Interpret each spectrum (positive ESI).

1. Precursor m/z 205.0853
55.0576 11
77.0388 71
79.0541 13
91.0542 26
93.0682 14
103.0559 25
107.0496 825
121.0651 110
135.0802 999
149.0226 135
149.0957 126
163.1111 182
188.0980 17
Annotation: Ion formula C12H13O3+; adduct and structure open. (p = 0.94). It comes off at 0.9 min.

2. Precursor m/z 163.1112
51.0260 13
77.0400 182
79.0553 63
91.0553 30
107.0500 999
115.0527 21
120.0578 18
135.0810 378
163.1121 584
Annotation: Ion formula C11H15O+; adduct and structure open. (p = 1.00). It comes off at 0.6 min.

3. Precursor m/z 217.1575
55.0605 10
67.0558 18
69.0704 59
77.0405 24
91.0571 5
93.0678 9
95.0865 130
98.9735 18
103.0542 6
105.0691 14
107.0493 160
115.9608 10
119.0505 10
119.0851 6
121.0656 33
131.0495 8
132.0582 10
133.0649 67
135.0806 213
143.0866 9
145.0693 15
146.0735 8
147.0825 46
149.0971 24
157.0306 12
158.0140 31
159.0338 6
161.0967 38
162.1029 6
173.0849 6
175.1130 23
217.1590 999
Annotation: Fragment formulas: 135.0806 C9H11O+, 133.0649 C9H9O+, 107.0493 C7H7O+, 95.0865 C7H11+. Ion formula C15H21O+; adduct and structure open. (p = 1.00). It comes off at 0.9 min.

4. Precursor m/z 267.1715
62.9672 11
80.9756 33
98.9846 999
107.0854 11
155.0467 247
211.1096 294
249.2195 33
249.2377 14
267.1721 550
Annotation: [M+H]+ of C12H27O4P: Tributyl phosphate, CCCCOP(=O)(OCCCC)OCCCC. (p = 0.92). It comes off at 1.1 min.
Structure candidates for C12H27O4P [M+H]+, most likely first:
- Tributyl phosphate, CCCCOP(=O)(OCCCC)OCCCC: 0.92
- other: 0.08

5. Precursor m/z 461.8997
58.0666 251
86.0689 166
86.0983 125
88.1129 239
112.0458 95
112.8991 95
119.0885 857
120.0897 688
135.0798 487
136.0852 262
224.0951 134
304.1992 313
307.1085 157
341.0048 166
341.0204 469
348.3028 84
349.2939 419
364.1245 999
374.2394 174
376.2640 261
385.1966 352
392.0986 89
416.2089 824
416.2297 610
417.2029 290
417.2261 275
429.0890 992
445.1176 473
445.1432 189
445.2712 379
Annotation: No confident match or formula. It comes off at 0.7 min.

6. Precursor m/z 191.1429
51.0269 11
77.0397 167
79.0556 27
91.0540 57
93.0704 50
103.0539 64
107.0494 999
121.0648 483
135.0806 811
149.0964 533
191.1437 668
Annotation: Ion formula C13H19O+; adduct and structure open. (p = 1.00). It comes off at 0.7 min.

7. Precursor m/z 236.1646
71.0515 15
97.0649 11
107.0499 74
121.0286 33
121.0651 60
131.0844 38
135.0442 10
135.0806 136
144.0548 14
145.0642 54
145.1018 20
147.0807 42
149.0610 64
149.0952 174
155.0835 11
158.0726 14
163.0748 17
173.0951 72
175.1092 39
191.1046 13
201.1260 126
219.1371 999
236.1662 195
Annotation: Ion formula C14H22NO2+; adduct and structure open. (p = 0.99). It comes off at 0.7 min.

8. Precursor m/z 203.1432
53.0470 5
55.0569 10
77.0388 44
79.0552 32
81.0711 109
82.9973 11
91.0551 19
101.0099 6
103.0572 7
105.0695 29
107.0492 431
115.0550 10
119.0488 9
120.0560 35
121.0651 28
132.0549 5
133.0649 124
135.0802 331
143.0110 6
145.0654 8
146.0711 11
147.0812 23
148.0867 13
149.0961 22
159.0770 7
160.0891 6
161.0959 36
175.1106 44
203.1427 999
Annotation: Fragments: 135.0802 C9H11O+, 107.0492 C7H7O+. Ion formula C14H19O+; adduct and structure open. Class: Phenol ethers. (p = 1.00). It comes off at 0.8 min.

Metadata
Source: Mus musculus
Study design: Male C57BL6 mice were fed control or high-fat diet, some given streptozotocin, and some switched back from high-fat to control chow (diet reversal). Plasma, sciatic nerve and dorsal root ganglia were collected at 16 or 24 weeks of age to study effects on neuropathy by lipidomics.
This injection: treatment: high-fat diet, diet reversed to control; strain: C57BL/6; material: sciatic nerve; time: 24 weeks of age
Title: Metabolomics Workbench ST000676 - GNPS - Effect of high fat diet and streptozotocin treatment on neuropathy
